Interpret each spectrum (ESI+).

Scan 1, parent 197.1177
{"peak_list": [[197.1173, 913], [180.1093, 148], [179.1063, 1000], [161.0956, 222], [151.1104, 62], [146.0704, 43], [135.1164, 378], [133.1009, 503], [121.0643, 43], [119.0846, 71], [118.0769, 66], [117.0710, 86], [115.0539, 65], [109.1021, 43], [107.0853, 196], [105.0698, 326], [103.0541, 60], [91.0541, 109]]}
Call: The ion is C11H17O3+. Class: Benzofurans. Retention 169 s.
Annotated peaks: 197.1173: C11H17O3+ precursor; 179.1063: C11H15O2+; 161.0956: C11H13O+; 135.1164: C10H15+; 133.1009: C10H13+; 121.0643: C8H9O+; 119.0846: C9H11+; 115.0539: C9H7+; 109.1021: C8H13+; 107.0853: C8H11+; 105.0698: C8H9+; 103.0541: C8H7+; 91.0541: C7H7+

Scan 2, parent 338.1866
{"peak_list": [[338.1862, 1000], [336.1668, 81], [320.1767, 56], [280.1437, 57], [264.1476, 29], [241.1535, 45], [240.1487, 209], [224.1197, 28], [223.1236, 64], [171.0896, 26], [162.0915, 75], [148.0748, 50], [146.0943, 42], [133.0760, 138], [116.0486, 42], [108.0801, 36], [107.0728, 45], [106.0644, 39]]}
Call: Likely formula C20H23N3O2 ([M+H]+, ion C20H24N3O2+). Retention 167 s.
Annotated peaks: 338.1862: C20H24N3O2+ precursor; 320.1767: C20H22N3O+; 280.1437: C17H18N3O+; 264.1476: C17H18N3+; 240.1487: C15H18N3+; 224.1197: C16H16O+•; 223.1236: C15H15N2+; 162.0915: C10H12NO+; 148.0748: C9H10NO+; 133.0760: C8H9N2+; 116.0486: C8H6N+; 108.0801: C7H10N+; 107.0728: C7H9N+•; 106.0644: C7H8N+

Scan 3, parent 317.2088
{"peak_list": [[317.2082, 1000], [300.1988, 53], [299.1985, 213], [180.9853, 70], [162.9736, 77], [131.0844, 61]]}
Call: The ion is C18H30NaO3+. Retention 300 s.
Ranked candidates for C18H30O3 [M+Na]+: psiAalpha, CCCCCC=CCC=CC(O)CCC1CCCC(=O)O1 (0.07); none of these (0.93)
Annotated peaks: 317.2082: C18H30NaO3+ precursor; 299.1985: C18H28NaO2+; 131.0844: C10H11+

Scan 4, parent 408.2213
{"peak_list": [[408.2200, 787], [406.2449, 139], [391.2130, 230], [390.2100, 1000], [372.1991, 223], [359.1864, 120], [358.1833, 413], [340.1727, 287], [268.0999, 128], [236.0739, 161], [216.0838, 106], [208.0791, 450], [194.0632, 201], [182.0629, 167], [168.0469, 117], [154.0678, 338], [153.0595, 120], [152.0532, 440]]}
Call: The ion is C22H34NO4S+. Retention 201 s.
Annotated peaks: 408.2200: C22H34NO4S+ precursor; 390.2100: C22H32NO3S+; 372.1991: C22H30NO2S+; 358.1833: C21H28NO2S+; 340.1727: C21H26NOS+; 268.0999: C13H18NO3S+; 236.0739: C12H14NO2S+; 216.0838: C13H14NS+; 208.0791: C11H14NOS+; 194.0632: C10H12NOS+; 182.0629: C9H12NOS+; 168.0469: C8H10NOS+; 154.0678: C8H12NS+; 152.0532: C8H10NS+

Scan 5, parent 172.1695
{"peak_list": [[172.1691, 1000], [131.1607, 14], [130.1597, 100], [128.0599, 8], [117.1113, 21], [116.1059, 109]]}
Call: Likely formula C10H21NO ([M+H]+, ion C10H22NO+). Class: Carboxylic acids and derivatives. Retention 202 s.
Ranked candidates for C10H21NO [M+H]+: N,N-Dibutylacetamide, CCCCN(CCCC)C(C)=O (0.30); CCC(C)CCCCNC(C)=O (in silico) (0.03); none of these (0.67)
Annotated peaks: 172.1691: C10H22NO+ precursor; 130.1597: C8H20N+; 116.1059: C6H14NO+

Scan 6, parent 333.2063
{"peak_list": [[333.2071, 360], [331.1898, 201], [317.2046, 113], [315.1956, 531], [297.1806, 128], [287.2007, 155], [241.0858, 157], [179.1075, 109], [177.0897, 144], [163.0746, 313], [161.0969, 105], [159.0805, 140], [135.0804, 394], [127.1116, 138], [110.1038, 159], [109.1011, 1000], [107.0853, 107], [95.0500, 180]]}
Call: The ion is C20H29O4+. Retention 191 s.
Annotated peaks: 333.2071: C20H29O4+ precursor; 315.1956: C20H27O3+; 287.2007: C19H27O2+; 179.1075: C11H15O2+; 177.0897: C11H13O2+; 163.0746: C10H11O2+; 161.0969: C11H13O+; 159.0805: C11H11O+; 135.0804: C9H11O+; 127.1116: C8H15O+; 109.1011: C8H13+; 107.0853: C8H11+; 95.0500: C6H7O+

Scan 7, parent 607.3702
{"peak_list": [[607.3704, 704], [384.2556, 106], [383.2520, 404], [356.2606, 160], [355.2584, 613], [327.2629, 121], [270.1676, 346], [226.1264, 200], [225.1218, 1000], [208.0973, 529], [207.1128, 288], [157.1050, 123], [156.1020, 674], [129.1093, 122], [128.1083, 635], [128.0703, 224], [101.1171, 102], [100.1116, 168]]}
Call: Likely formula C31H50N4O8 ([M+H]+, ion C31H51N4O8+). Class: Peptidomimetics. Retention 240 s.
Annotated peaks: 607.3704: C31H51N4O8+ precursor; 355.2584: C19H35N2O4+; 327.2629: C18H35N2O3+; 270.1676: C9H24N3O6+; 225.1218: C11H17N2O3+; 208.0973: C11H14NO3+; 207.1128: C11H15N2O2+; 156.1020: C8H14NO2+; 128.0703: C6H10NO2+; 100.1116: C6H14N+

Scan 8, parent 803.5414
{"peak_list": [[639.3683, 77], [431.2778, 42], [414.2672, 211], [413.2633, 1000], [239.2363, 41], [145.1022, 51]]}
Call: The ion is C48H76NaO8+. Class: Steroids and steroid derivatives. Retention 595 s.
Annotated peaks: 413.2633: C24H38NaO4+; 239.2363: C16H31O+; 145.1022: C11H13+

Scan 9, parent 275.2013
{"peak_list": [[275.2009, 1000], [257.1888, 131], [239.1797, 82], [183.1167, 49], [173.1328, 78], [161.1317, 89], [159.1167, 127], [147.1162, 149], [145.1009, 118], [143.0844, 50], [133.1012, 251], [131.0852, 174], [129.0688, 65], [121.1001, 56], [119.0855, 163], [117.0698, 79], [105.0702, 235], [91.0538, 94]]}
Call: The ion is C18H27O2+. Class: Fatty Acyls. Retention 257 s.
Annotated peaks: 275.2009: C18H27O2+ precursor; 257.1888: C18H25O+; 239.1797: C18H23+; 173.1328: C13H17+; 161.1317: C12H17+; 159.1167: C12H15+; 147.1162: C11H15+; 145.1009: C11H13+; 143.0844: C11H11+; 133.1012: C10H13+; 131.0852: C10H11+; 129.0688: C10H9+; 121.1001: C9H13+; 119.0855: C9H11+; 117.0698: C9H9+; 105.0702: C8H9+; 91.0538: C7H7+

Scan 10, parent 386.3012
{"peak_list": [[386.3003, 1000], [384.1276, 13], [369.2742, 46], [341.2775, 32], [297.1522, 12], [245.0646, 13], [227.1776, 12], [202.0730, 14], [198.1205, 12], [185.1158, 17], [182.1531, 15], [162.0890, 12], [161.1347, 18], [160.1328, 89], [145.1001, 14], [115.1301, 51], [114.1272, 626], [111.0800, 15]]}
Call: Ion formula probably C20H40N3O4+. Retention 169 s.
Annotated peaks: 386.3003: C20H40N3O4+ precursor; 369.2742: C20H37N2O4+; 341.2775: C19H37N2O3+; 160.1328: C8H18NO2+; 114.1272: C7H16N+

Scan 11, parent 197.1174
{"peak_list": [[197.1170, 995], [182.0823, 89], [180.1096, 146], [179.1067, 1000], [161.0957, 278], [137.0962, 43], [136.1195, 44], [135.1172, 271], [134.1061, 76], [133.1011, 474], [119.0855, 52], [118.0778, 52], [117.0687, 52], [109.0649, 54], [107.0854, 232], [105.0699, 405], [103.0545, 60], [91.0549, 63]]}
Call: The ion is C11H17O3+. Retention 165 s.
Annotated peaks: 197.1170: C11H17O3+ precursor; 179.1067: C11H15O2+; 161.0957: C11H13O+; 137.0962: C9H13O+; 135.1172: C10H15+; 133.1011: C10H13+; 119.0855: C9H11+; 109.0649: C7H9O+; 107.0854: C8H11+; 105.0699: C8H9+; 103.0545: C8H7+; 91.0549: C7H7+

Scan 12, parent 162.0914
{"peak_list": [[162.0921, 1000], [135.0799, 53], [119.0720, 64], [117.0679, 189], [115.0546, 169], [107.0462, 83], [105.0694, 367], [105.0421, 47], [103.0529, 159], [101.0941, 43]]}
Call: The ion is C10H12NO+. Retention 169 s.
Annotated peaks: 162.0921: C10H12NO+ precursor; 135.0799: C9H11O+; 119.0720: C8H9N+•; 115.0546: C9H7+; 105.0694: C8H9+

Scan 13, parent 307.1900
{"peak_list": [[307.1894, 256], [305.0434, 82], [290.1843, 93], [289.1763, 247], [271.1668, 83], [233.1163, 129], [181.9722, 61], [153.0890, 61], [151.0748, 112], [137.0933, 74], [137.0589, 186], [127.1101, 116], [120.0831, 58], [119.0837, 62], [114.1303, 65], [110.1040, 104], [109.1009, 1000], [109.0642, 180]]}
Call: The ion is C18H27O4+. Retention 181 s.
Annotated peaks: 307.1894: C18H27O4+ precursor; 233.1163: C14H17O3+; 151.0748: C9H11O2+; 137.0589: C8H9O2+; 109.1009: C8H13+; 109.0642: C7H9O+

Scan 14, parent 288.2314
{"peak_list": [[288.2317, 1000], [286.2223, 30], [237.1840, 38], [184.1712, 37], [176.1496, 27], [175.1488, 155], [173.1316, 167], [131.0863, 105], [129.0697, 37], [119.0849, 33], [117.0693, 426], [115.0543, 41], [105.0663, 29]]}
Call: The ion is C19H30NO+. Retention 260 s.
Annotated peaks: 288.2317: C19H30NO+ precursor; 175.1488: C13H19+; 173.1316: C13H17+; 131.0863: C10H11+; 129.0697: C10H9+; 119.0849: C9H11+; 117.0693: C9H9+; 115.0543: C9H7+

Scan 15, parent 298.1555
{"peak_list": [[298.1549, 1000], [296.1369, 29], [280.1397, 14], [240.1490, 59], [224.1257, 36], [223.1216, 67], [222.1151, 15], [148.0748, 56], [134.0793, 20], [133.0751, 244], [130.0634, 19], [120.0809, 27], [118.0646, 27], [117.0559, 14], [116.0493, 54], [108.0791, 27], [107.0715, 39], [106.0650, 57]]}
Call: Likely formula C17H19N3O2 ([M+H]+, ion C17H20N3O2+). Retention 161 s.
Annotated peaks: 298.1549: C17H20N3O2+ precursor; 240.1490: C15H18N3+; 223.1216: C15H15N2+; 148.0748: C9H10NO+; 133.0751: C8H9N2+; 120.0809: C8H10N+; 118.0646: C8H8N+; 116.0493: C8H6N+; 106.0650: C7H8N+

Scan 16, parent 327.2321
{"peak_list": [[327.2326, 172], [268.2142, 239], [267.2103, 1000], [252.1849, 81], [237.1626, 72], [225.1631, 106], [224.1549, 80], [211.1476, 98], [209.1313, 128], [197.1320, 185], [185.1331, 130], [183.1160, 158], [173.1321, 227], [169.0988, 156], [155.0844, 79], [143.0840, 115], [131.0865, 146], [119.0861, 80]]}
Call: The ion is C22H31O2+. Retention 389 s.
Annotated peaks: 327.2326: C22H31O2+ precursor; 267.2103: C20H27+; 237.1626: C18H21+; 225.1631: C17H21+; 211.1476: C16H19+; 209.1313: C16H17+; 197.1320: C15H17+; 185.1331: C14H17+; 183.1160: C14H15+; 173.1321: C13H17+; 155.0844: C12H11+; 131.0865: C10H11+; 119.0861: C9H11+

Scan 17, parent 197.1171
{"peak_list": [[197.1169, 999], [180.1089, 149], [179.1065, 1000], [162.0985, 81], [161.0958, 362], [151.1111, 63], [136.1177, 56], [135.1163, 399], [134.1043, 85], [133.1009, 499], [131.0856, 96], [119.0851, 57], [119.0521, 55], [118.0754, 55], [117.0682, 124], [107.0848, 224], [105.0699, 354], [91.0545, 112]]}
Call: The ion is C11H17O3+. Class: Benzofurans. Retention 164 s.
Annotated peaks: 197.1169: C11H17O3+ precursor; 179.1065: C11H15O2+; 161.0958: C11H13O+; 151.1111: C10H15O+; 135.1163: C10H15+; 133.1009: C10H13+; 131.0856: C10H11+; 119.0851: C9H11+; 107.0848: C8H11+; 105.0699: C8H9+; 91.0545: C7H7+

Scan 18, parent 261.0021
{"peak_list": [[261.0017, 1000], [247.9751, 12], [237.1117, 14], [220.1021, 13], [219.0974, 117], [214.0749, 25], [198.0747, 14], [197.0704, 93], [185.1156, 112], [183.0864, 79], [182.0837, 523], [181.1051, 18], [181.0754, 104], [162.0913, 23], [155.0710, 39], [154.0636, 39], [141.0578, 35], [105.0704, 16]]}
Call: Likely formula C12H9BrN2 ([M+H]+, ion C12H10BrN2+). Class: Harmala alkaloids. Retention 168 s.
Ranked candidates for C12H9BrN2 [M+H]+: 7-bromo-1-methyl-9H-pyrido[3,4-b]indole, Cc1nccc2c1[nH]c1cc(Br)ccc12 (0.36); 6-bromo-1-methyl-9H-pyrido[3,4-b]indole, Cc1nccc2c1[nH]c1ccc(Br)cc12 (0.14); none of these (0.50)
Annotated peaks: 261.0017: C12H10BrN2+ precursor; 182.0837: C12H10N2+•; 181.0754: C12H9N2+

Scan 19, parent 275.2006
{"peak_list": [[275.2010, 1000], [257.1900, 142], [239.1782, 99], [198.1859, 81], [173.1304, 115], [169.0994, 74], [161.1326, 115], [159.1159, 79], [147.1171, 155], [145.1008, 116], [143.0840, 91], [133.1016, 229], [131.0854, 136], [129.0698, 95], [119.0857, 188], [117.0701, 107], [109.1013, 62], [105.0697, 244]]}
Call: The ion is C18H27O2+. Retention 255 s.
Annotated peaks: 275.2010: C18H27O2+ precursor; 257.1900: C18H25O+; 239.1782: C18H23+; 161.1326: C12H17+; 159.1159: C12H15+; 147.1171: C11H15+; 145.1008: C11H13+; 133.1016: C10H13+; 131.0854: C10H11+; 129.0698: C10H9+; 119.0857: C9H11+; 117.0701: C9H9+; 109.1013: C8H13+; 105.0697: C8H9+

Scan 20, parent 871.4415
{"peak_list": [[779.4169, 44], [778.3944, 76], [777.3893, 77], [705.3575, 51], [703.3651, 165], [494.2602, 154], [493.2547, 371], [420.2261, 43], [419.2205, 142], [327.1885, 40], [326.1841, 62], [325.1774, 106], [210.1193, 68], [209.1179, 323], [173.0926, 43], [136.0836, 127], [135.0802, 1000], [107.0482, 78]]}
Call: Likely formula C54H62O10 ([M+H]+, ion C54H63O10+). Class: Benzene and substituted derivatives. Retention 419 s.
Ranked candidates for C54H62O10 [M+H]+: CC(C)(c1ccc(O)cc1)c1ccc(OCC(O)COc2ccc(C(C)(C)c3ccc(OCC(O)COc4ccc(C(C)(C)c5ccc(OCC(O)CO)cc5)cc4)cc3)cc2)cc1 (in silico) (0.19); none of these (0.81)
Annotated peaks: 779.4169: C48H59O9+; 705.3575: C48H49O5+; 703.3651: C45H51O7+; 493.2547: C37H33O+; 419.2205: C27H31O4+; 325.1774: C21H25O3+; 209.1179: C12H17O3+; 135.0802: C9H11O+; 107.0482: C7H7O+

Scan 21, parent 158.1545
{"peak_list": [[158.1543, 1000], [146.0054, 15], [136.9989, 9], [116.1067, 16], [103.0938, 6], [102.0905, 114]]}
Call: Likely formula C9H19NO ([M+H]+, ion C9H20NO+). Retention 199 s.
Ranked candidates for C9H19NO [M+H]+: N-(2-methylpropyl)pentanamide, CCCCC(=O)NCC(C)C (0.06); N,N-dibutylformamide, CCCCN(C=O)CCCC (0.03); 3-methyl-N-(2-methylpropyl)butanamide, CC(C)CNC(=O)CC(C)C (0.03); none of these (0.88)
Annotated peaks: 158.1543: C9H20NO+ precursor; 116.1067: C6H14NO+; 102.0905: C5H12NO+

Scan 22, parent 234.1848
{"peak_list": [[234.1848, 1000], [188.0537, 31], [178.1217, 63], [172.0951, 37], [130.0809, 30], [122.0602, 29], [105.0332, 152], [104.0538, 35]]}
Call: Likely formula C15H23NO ([M+H]+, ion C15H24NO+). Class: Benzene and substituted derivatives. Retention 270 s.
Ranked candidates for C15H23NO [M+H]+: N,N-dibutylbenzamide, CCCCN(CCCC)C(=O)c1ccccc1 (0.51); none of these (0.49)
Annotated peaks: 234.1848: C15H24NO+ precursor; 178.1217: C11H16NO+; 122.0602: C7H8NO+; 105.0332: C7H5O+

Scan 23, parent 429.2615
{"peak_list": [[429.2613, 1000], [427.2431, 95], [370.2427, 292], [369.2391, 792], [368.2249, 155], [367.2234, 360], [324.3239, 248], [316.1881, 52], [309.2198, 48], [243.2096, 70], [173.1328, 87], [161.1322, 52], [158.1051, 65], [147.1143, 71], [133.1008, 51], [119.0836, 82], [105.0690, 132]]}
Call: Likely formula C24H38O5 ([M+Na]+, ion C24H38NaO5+). Retention 394 s.
Annotated peaks: 429.2613: C24H38NaO5+ precursor; 369.2391: C22H34NaO3+; 367.2234: C22H32NaO3+; 173.1328: C13H17+; 161.1322: C12H17+; 133.1008: C10H13+; 105.0690: C8H9+

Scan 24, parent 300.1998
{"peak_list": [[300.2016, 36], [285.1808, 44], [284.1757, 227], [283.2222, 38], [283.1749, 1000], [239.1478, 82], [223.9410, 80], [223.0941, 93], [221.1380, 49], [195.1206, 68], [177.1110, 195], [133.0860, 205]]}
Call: Hexaethylene glycol, OCCOCCOCCOCCOCCOCCO; C12H26O7, [M+NH4]+. No standard was run. Class: Organooxygen compounds. Retention 75 s.
Ranked candidates for C12H26O7 [M+NH4]+: Hexaethylene glycol, OCCOCCOCCOCCOCCOCCO (0.94); none of these (0.06)
Annotated peaks: 300.2016: C12H30NO7+ precursor; 283.1749: C12H27O7+; 239.1478: C10H23O6+ (*OCCOCCOCCOCCOCCO); 221.1380: C10H21O5+ (*CCOCCOCCOCCOCCO); 133.0860: C6H13O3+ (*CCOCCOCCO)

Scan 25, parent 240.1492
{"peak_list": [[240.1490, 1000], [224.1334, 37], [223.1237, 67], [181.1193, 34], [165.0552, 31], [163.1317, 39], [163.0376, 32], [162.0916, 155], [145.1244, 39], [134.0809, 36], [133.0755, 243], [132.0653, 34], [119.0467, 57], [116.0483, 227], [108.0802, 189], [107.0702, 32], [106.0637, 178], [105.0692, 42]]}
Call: Ditolylguanidine, Cc1ccccc1N=C(N)Nc1ccccc1C; C15H17N3, [M+H]+. No standard was run. Class: Benzene and substituted derivatives. Retention 170 s.
Ranked candidates for C15H17N3 [M+H]+: Ditolylguanidine, Cc1ccccc1N=C(N)Nc1ccccc1C (0.94); none of these (0.06)
Annotated peaks: 240.1490: C15H18N3+ precursor; 223.1237: C15H15N2+; 133.0755: C8H9N2+ (*C(N)=Nc1ccccc1C); 119.0467: C6H5N3+•; 116.0483: C8H6N+; 108.0802: C7H10N+ (*Nc1ccccc1C); 105.0692: C8H9+

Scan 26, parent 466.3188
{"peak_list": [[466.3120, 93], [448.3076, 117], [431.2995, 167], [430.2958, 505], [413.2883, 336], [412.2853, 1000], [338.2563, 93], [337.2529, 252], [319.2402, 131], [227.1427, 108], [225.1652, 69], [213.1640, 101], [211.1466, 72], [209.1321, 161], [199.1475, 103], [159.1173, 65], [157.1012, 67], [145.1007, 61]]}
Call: Neutral formula C26H43NO6 ([M+H]+); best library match glycocholic acid, SMILES CC(CCC(O)=NCC(=O)O)C1CCC2C3C(O)CC4CC(O)CCC4(C)C3CC(O)C12C. Compound class: Steroids and steroid derivatives. Retention 184 s.
Annotated peaks: 466.3120: C26H44NO6+ precursor; 448.3076: C26H42NO5+; 430.2958: C26H40NO4+; 412.2853: C26H38NO3+; 337.2529: C24H33O+; 319.2402: C24H31+; 227.1427: C16H19O+; 213.1640: C16H21+; 211.1466: C16H19+; 209.1321: C16H17+; 199.1475: C15H19+; 159.1173: C12H15+; 157.1012: C12H13+

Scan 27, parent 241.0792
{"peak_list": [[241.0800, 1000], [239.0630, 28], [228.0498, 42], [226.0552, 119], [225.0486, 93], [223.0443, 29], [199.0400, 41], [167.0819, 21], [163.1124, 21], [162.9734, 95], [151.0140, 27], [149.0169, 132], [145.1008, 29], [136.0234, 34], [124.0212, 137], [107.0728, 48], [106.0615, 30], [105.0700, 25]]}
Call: Likely formula C14H12N2S ([M+H]+, ion C14H13N2S+). Class: Benzothiazoles. Retention 223 s.
Ranked candidates for C14H12N2S [M+H]+: N-(4-methylphenyl)-1,3-benzothiazol-2-amine, Cc1ccc(Nc2nc3ccccc3s2)cc1 (0.35); none of these (0.65)
Annotated peaks: 241.0800: C14H13N2S+ precursor; 226.0552: C13H10N2S+•; 225.0486: C13H9N2S+; 223.0443: C14H9NS+•; 149.0169: C7H5N2S+; 124.0212: C6H6NS+; 107.0728: C7H9N+•; 105.0700: C8H9+

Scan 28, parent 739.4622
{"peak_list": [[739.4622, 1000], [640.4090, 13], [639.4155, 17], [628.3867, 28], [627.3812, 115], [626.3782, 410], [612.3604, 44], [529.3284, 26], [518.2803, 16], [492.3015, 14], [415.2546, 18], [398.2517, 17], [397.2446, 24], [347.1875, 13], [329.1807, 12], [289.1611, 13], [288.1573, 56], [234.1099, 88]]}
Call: Likely formula C39H64N4O8 ([M+Na]+, ion C39H64N4NaO8+). Class: Peptidomimetics. Retention 412 s.
Ranked candidates for C39H64N4O8 [M+Na]+: Veraguamide E, C#CCCCC1OC(=O)C(C(C)C)N(C)C(=O)C2CCCN2C(=O)C(C(C)CC)OC(=O)C(C(C)CC)N(C)C(=O)C(C(C)CC)NC(=O)C1C (0.19); C#CCCCCC1OC(=O)C(C(C)C)N(C)C(=O)C2CCCN2C(=O)C(C(C)CC)OC(=O)C(C(C)CC)N(C)C(=O)C(C(C)C)NC(=O)C1C (in silico) (0.04); C#CCCCCC1OC(=O)C(C(C)CC)N(C)C(=O)C2CCCN2C(=O)C(C(C)CC)OC(=O)C(C(C)C)N(C)C(=O)C(C(C)C)NC(=O)C1C (in silico) (0.03); none of these (0.74)
Annotated peaks: 739.4622: C39H64N4NaO8+ precursor; 639.4155: C36H55N4O6+

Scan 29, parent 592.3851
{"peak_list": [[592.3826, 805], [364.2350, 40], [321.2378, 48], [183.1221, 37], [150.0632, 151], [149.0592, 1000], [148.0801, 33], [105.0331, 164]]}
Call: Likely formula C33H50O8 ([M+NH4]+, ion C33H54NO8+). Class: Benzene and substituted derivatives. Retention 486 s.
Ranked candidates for C33H50O8 [M+NH4]+: CCCCCCCCc1ccc(OCCOCCOCCOCCOCCOCCOC(=O)c2ccccc2)cc1 (0.16); CC(C)(C)CC(C)(C)c1ccc(OCCOCCOCCOCCOCCOCCOC(=O)c2ccccc2)cc1 (in silico) (0.15); none of these (0.69)
Annotated peaks: 592.3826: C33H54NO8+ precursor; 149.0592: C9H9O2+; 105.0331: C7H5O+

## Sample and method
Sample origin: Cyanobacteria
MS platform: maXis
Dataset: Cyanobacteria Plate 32 33 34
